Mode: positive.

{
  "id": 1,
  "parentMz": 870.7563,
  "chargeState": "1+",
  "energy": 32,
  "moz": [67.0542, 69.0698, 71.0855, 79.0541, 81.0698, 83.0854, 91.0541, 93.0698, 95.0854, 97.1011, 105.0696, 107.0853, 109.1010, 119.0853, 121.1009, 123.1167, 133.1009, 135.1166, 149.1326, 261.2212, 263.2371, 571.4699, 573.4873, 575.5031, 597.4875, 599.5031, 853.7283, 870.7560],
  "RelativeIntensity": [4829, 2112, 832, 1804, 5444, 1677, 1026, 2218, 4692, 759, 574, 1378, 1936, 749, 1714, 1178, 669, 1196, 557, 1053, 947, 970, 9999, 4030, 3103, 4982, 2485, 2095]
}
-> triacylglycerol; TG 52:5; C55H96O6; [M+NH4]+. Sum composition; the individual chains are not resolved. tR 590 s.

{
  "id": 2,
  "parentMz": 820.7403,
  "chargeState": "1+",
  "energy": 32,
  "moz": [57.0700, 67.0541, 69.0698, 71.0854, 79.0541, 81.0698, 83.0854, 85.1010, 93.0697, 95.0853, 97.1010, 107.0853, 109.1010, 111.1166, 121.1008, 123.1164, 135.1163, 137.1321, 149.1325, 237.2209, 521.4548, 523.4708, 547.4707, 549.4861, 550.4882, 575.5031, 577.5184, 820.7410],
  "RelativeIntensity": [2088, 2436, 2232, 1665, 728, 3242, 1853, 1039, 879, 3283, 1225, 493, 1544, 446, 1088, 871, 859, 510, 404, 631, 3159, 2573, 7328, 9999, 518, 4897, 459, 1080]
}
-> Lipid: TG 48:2 (C51H94O6, [M+NH4]+). tR 596 s.

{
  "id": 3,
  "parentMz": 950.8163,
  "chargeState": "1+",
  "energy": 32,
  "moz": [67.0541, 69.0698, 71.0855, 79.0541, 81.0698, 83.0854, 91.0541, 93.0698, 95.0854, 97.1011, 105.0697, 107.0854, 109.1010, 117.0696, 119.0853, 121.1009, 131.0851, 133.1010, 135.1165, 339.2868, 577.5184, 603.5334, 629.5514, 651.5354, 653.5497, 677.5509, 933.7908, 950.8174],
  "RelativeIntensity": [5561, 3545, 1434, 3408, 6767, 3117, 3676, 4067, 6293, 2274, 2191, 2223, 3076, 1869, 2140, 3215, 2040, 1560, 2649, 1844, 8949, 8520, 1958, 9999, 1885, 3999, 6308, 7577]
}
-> Lipid: TG 58:7 (C61H104O6, [M+NH4]+). tR 601 s.

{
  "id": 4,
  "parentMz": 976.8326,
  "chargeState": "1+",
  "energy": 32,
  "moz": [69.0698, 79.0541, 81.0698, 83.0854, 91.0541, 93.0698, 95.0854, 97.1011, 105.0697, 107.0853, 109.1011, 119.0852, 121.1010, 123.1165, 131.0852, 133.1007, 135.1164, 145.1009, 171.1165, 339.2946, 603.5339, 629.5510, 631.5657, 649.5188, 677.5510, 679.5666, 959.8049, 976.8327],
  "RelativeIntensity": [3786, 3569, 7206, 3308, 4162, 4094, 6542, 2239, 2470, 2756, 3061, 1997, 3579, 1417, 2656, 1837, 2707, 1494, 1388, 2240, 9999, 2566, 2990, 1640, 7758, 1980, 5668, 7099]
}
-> Fragment formulas: 677.5510 C45H73O4+, 603.5339 C39H71O4+, 81.0698 C6H9+. [M+NH4]+ of TG 60:8, C63H106O6 (rule-based lipid annotation). tR 602 s.

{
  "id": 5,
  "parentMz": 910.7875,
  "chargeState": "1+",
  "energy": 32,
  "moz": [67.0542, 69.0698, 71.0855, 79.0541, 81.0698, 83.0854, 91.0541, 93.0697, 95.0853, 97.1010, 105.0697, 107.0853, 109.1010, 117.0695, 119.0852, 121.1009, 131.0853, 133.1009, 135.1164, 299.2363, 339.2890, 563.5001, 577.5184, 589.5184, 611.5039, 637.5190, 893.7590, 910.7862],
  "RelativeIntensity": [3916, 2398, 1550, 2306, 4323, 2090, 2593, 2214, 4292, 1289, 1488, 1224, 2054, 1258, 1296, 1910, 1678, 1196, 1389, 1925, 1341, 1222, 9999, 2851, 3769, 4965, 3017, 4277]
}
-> Level 3: TG 55:6 | C58H100O6 | [M+NH4]+. tR 599 s.

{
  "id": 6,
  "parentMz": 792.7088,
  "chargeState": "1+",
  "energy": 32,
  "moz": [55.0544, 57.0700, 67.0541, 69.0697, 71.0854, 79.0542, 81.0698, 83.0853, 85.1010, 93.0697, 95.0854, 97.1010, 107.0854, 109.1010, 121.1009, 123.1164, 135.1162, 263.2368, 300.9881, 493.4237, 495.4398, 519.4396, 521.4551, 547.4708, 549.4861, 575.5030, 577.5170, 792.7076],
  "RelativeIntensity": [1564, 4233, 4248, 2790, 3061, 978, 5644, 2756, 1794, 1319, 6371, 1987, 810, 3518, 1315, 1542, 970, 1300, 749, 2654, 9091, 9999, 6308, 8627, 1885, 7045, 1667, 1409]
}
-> Level 3: TG 46:2 | C49H90O6 | [M+NH4]+. Sum composition; the individual chains are not resolved. tR 590 s.

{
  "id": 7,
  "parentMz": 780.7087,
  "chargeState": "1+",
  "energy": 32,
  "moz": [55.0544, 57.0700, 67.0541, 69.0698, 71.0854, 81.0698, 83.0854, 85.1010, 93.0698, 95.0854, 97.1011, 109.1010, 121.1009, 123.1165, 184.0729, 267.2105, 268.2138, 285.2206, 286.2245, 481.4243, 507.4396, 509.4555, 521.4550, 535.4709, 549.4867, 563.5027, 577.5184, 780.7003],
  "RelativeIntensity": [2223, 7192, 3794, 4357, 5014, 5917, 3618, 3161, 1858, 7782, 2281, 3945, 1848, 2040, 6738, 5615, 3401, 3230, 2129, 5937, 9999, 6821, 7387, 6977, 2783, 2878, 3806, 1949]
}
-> Precursor ion composition C48H94NO6+; no structure assigned. tR 594 s.

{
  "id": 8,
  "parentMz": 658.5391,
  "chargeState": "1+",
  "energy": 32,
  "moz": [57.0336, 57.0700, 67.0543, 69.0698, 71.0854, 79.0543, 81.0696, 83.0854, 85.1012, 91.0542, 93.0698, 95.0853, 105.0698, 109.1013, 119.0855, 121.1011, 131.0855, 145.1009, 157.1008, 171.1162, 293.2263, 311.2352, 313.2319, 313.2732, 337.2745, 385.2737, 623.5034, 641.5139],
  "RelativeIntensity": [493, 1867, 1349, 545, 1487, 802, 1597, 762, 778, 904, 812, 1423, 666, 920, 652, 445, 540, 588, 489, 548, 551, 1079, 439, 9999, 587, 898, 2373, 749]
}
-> Ion C41H72NO5+, likely [M+NH4]+ of C41H68O5; structure open. Likely class: Glycerolipids. tR 601 s.

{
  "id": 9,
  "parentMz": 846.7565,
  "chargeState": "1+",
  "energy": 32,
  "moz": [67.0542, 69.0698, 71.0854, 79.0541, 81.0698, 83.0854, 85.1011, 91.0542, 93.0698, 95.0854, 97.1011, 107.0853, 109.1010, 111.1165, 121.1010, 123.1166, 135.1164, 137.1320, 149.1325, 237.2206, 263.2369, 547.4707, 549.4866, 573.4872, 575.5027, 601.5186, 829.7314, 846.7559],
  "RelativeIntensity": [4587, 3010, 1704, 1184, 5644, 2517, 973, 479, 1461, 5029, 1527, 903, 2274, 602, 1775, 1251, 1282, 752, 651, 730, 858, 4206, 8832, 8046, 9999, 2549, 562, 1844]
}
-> Main product ions: 575.5027 C37H67O4+, 573.4872 C37H65O4+, 549.4866 C35H65O4+. [M+NH4]+ of TG 50:3, C53H96O6 (rule-based lipid annotation). tR 596 s.

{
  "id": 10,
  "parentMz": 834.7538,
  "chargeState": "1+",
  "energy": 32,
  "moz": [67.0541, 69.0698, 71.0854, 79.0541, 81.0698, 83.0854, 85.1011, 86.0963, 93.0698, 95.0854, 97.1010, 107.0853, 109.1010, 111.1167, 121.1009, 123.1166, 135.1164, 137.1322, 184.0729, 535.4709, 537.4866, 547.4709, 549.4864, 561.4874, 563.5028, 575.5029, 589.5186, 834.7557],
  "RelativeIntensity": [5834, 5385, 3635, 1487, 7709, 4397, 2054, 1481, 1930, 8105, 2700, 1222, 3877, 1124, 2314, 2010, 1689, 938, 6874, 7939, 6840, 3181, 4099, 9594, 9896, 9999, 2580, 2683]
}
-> Main product ions: 575.5029 C37H67O4+, 563.5028 C36H67O4+, 561.4874 C36H65O4+, 535.4709 C34H63O4+, 95.0854 C7H11+, 81.0698 C6H9+. Level 4: C52H100NO6+. tR 599 s.

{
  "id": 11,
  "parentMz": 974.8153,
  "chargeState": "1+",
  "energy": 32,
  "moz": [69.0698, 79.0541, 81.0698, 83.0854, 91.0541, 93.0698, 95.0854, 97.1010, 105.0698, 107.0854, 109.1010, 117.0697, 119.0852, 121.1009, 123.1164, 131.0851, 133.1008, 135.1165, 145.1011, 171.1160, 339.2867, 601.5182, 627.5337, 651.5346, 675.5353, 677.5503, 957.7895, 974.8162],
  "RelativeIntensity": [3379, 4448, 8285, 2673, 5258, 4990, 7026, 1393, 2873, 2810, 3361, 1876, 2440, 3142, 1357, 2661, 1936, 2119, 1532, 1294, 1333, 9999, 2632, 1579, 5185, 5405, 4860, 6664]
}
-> [M+NH4]+ of TG 60:9, C63H104O6 (rule-based lipid annotation). tR 593 s.

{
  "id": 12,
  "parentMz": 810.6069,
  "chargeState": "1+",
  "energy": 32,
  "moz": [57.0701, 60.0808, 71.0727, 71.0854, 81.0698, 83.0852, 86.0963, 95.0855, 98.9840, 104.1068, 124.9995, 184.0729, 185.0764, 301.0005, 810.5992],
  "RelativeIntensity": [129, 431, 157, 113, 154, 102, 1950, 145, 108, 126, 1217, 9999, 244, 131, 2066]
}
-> Peaks explained: 184.0729 C5H15NO4P+, 86.0963 C5H12N+. Ion C46H85NO8P+, likely [M+H]+ of C46H84NO8P; structure open. Likely class: Glycerophospholipids. tR 594 s.

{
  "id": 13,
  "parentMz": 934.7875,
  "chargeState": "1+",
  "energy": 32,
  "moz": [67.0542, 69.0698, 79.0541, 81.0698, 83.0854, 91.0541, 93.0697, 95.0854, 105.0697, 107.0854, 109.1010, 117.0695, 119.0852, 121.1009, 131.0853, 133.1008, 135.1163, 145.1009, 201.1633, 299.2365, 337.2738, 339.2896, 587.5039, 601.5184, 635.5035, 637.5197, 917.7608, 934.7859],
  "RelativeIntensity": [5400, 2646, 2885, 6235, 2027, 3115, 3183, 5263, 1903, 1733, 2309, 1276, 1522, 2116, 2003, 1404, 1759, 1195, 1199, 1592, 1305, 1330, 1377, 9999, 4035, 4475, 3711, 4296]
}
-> triacylglycerol; TG 57:8; C60H100O6; [M+NH4]+. Only the total of carbons and double bonds is known. tR 591 s.

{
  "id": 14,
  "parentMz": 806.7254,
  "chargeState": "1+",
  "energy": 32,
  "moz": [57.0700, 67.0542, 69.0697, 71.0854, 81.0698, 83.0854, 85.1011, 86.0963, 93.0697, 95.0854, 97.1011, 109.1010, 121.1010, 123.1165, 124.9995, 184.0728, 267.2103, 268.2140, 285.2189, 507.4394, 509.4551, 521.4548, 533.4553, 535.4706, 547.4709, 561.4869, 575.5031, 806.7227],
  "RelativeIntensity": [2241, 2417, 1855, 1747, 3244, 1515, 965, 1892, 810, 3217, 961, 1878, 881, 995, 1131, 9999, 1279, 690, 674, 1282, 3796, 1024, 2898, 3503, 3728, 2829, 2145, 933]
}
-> The ion is best explained as C50H96NO6+. tR 593 s.

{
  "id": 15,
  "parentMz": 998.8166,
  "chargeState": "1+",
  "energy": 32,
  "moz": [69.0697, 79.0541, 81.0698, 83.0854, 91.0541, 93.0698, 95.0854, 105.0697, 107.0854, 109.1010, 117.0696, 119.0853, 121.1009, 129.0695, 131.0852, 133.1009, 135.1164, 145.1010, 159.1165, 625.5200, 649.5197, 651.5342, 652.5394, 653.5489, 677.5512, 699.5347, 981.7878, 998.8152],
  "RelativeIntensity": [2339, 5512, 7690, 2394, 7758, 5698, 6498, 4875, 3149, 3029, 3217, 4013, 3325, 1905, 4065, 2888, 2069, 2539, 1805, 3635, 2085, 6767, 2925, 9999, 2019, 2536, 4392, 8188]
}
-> triacylglycerol; TG 62:11; C65H104O6; [M+NH4]+. tR 591 s.

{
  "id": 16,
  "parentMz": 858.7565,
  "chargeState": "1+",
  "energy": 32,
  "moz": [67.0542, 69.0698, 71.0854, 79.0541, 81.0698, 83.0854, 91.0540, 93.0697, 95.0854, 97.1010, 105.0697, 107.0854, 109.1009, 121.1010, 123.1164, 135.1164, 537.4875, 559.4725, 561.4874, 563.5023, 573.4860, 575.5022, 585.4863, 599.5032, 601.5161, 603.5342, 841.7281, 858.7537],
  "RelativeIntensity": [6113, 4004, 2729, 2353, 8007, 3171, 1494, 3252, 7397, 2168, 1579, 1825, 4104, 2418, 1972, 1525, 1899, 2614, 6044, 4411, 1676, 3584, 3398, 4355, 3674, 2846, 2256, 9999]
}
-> [M+NH4]+ of TG 51:4, C54H96O6 (rule-based lipid annotation). tR 597 s.

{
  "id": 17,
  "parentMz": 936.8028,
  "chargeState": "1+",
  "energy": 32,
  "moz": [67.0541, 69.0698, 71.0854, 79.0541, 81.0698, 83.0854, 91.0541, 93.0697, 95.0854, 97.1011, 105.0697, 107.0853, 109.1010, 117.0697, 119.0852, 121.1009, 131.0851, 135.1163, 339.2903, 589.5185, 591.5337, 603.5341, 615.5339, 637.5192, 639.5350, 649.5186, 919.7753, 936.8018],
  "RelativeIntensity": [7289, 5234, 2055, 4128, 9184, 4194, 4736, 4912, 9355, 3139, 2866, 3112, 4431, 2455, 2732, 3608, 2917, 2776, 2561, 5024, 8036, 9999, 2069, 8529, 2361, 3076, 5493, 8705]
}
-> triacylglycerol; TG 57:7; C60H102O6; [M+NH4]+. Sum composition; the individual chains are not resolved. tR 599 s.

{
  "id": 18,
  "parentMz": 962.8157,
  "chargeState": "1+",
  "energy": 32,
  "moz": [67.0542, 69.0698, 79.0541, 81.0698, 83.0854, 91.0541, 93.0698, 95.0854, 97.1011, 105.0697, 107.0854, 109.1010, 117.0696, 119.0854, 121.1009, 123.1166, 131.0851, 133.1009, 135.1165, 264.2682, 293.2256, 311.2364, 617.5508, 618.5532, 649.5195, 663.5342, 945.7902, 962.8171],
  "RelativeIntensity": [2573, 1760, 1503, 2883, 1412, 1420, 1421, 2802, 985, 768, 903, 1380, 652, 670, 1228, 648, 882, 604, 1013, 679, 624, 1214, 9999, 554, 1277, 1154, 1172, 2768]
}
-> [M+NH4]+ of TG 59:8, C62H104O6 (rule-based lipid annotation). tR 601 s.

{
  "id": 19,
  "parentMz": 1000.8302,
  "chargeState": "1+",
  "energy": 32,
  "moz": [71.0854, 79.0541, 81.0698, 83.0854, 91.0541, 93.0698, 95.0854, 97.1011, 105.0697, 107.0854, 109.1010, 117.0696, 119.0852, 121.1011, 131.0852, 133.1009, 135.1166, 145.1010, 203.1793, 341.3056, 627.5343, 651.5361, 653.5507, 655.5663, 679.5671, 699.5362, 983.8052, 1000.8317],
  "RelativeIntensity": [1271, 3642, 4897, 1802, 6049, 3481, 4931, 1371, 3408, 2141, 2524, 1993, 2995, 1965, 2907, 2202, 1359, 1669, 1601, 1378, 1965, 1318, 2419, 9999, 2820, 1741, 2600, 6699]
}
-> Fragment formulas: 655.5663 C43H75O4+, 95.0854 C7H11+, 91.0541 C7H7+, 81.0698 C6H9+. Tentative composition C65H110NO6+. tR 600 s.

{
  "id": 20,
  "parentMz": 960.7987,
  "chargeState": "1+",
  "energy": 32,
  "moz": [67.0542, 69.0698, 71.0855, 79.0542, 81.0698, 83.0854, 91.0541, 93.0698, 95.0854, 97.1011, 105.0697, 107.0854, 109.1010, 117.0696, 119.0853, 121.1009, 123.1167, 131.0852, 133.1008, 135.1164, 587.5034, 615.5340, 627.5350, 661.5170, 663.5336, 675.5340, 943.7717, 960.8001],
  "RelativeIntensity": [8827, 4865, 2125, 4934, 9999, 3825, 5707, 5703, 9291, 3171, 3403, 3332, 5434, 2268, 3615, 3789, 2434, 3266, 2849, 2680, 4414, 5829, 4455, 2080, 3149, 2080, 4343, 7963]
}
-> Fragment formulas: 95.0854 C7H11+, 81.0698 C6H9+. [M+NH4]+ of TG 59:9, C62H102O6 (rule-based lipid annotation). Sum composition; the individual chains are not resolved. tR 592 s.

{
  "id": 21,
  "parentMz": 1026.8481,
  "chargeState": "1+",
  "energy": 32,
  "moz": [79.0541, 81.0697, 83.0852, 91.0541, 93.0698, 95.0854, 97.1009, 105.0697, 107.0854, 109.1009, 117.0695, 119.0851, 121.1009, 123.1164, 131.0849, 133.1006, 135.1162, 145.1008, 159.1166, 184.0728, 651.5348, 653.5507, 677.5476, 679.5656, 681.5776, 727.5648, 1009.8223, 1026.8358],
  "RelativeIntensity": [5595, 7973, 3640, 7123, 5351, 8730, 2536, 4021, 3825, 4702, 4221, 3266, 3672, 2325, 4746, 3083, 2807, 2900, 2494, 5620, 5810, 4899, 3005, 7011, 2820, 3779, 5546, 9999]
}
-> Peaks explained: 679.5656 C45H75O4+, 651.5348 C43H71O4+, 95.0854 C7H11+, 91.0541 C7H7+, 81.0697 C6H9+, 79.0541 C6H7+. Precursor ion composition C67H112NO6+; no structure assigned. tR 596 s.

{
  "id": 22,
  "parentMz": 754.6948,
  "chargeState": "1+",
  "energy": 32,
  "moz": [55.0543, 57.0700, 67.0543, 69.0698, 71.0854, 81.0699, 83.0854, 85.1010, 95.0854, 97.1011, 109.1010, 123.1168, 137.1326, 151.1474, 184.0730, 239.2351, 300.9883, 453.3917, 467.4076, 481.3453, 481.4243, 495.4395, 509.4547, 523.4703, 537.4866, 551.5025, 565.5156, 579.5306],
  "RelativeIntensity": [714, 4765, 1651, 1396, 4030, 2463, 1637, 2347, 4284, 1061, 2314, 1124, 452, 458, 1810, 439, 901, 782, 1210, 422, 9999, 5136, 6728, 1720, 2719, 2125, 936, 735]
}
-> Lipid: TG 43:0 (C46H88O6, [M+NH4]+). Only the total of carbons and double bonds is known. tR 595 s.

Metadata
Sample origin: Mus musculus
Instrument: Thermo Q Exactive HF hybrid Orbitrap
Material: liver
Medium: standard chow diet
Study: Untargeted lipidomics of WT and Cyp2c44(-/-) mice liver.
